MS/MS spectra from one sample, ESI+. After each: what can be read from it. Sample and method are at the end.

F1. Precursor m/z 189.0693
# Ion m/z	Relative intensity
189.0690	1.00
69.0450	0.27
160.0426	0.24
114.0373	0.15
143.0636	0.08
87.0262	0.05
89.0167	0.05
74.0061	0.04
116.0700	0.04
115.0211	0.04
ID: Likely formula C7H12N2O2S ([M+H]+, ion C7H13N2O2S+). Class: Carboxylic acids and derivatives. Estimated probability 0.92. Retention time: 19 s.
Peaks:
- 189.0690 = precursor
- 160.0426 = C6H10NO2S+ (CH3N lost)
- 143.0636 = C6H11N2S+ (CH2O2 lost)
- 116.0700 = C5H10NO2+ (C2H3NS lost)
- 115.0211 = C5H7OS+ (C2H6N2O lost)
- 114.0373 = C5H8NS+ (C2H5NO2 lost)
- 89.0167 = C2H5N2S+
- 87.0262 = C4H7S+
- 74.0061 = C2H4NS+
- 69.0450 = C3H5N2+

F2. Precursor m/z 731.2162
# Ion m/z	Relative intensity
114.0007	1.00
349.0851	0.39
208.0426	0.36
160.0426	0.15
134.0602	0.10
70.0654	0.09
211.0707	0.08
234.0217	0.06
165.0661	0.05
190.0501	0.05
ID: Ion formula C32H39N6O10S2+; adduct and structure open. Estimated probability 1.00. Retention time: 33 s.
Peaks:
- 211.0707 = C9H11N2O4+
- 208.0426 = C10H10NO2S+
- 190.0501 = C10H8NO3+
- 165.0661 = C8H9N2O2+
- 160.0426 = C6H10NO2S+
- 134.0602 = C8H8NO+
- 114.0007 = C4H4NOS+
- 70.0654 = C4H8N+
Candidates, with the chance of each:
- Amoxicillin, CC1(C)SC2C(NC(=O)C(N)c3ccc(O)cc3)C(=O)N2C1C(=O)O as [2M+H]+ (0.30)
- CC1(C)SC(C(NC(=O)C(N)c2ccc(O)cc2)C(=O)NC(C(=O)NC2C(=O)N3C2SC(C)(C)C3C(=O)O)c2ccc(O)cc2)NC1C(=O)O as [M+H]+ (0.05)
- something else (0.65)

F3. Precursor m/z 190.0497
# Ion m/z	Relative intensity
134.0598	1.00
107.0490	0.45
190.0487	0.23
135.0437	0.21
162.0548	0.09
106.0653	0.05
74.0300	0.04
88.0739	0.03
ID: Ion formula probably C10H8NO3+. Estimated probability 0.71. Retention time: 37 s.
Peaks:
- 190.0487 = precursor
- 162.0548 = C9H8NO2+ (CO lost)
- 135.0437 = C8H7O2+ (C2HNO lost)
- 134.0598 = C8H8NO+ (C2O2 lost)
- 107.0490 = C7H7O+ (C3HNO2 lost)
- 106.0653 = C7H8N+ (C3O3 lost)
Candidates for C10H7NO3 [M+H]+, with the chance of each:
- 4-[(4-hydroxyphenyl)methylidene]-1,3-oxazol-5-one, O=C1OC=NC1=Cc1ccc(O)cc1 (0.12)
- 4-(4-hydroxyphenyl)-1,3-oxazole-2-carbaldehyde, O=Cc1nc(-c2ccc(O)cc2)co1 (0.04)
- 4-(2-hydroxyphenyl)-1,3-oxazole-2-carbaldehyde, O=Cc1nc(-c2ccccc2O)co1 (0.03)
- something else (0.81)

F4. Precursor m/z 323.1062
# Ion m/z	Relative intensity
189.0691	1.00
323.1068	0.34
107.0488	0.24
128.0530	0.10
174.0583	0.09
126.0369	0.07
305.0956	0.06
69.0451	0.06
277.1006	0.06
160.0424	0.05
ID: Ion formula C15H19N2O4S+; adduct and structure open. Estimated probability 0.99. Retention time: 43 s.
Peaks:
- 323.1068 = precursor
- 305.0956 = C15H17N2O3S+ (H2O lost)
- 277.1006 = C14H17N2O2S+ (CH2O2 lost)
- 189.0691 = C7H13N2O2S+
- 174.0583 = C7H12NO2S+
- 160.0424 = C6H10NO2S+
- 128.0530 = C6H10NS+
- 126.0369 = C6H8NS+
- 107.0488 = C7H7O+
- 69.0451 = C3H5N2+

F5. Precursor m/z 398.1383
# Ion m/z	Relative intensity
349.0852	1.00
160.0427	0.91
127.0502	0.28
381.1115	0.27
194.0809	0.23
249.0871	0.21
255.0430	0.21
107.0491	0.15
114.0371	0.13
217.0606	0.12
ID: Ion formula C17H24N3O6S+; adduct and structure open. Estimated probability 0.97. Retention time: 133 s.
Peaks:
- 381.1115 = C17H21N2O6S+ (NH3 lost)
- 349.0852 = C16H17N2O5S+ (CH7NO lost)
- 255.0430 = C10H11N2O4S+
- 249.0871 = C12H13N2O4+
- 217.0606 = C11H9N2O3+
- 194.0809 = C10H12NO3+
- 160.0427 = C6H10NO2S+
- 127.0502 = C5H7N2O2+
- 114.0371 = C5H8NS+
- 107.0491 = C7H7O+

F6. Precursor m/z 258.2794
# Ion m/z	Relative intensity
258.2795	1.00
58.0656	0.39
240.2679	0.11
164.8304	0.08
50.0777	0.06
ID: Ion formula C16H36NO+; adduct and structure open. Estimated probability 0.99. Retention time: 308 s.
Peaks:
- 258.2795 = precursor
- 240.2679 = C16H34N+ (H2O lost)
- 58.0656 = C3H8N+
Candidates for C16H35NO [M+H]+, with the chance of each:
- 14-(dimethylamino)tetradecan-2-ol, CC(O)CCCCCCCCCCCCN(C)C (0.27)
- 1-(dimethylamino)tetradecan-3-ol, CCCCCCCCCCCC(O)CCN(C)C (0.12)
- something else (0.61)

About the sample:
MS platform: Q Exactive
Sample metadata: drug class: beta-lactam; material: drug tablet or capsule; method: C18 reverse phase, positive ESI, Q Exactive; extract: methanol-water (1:1); treatment: Amoxicillin
Study: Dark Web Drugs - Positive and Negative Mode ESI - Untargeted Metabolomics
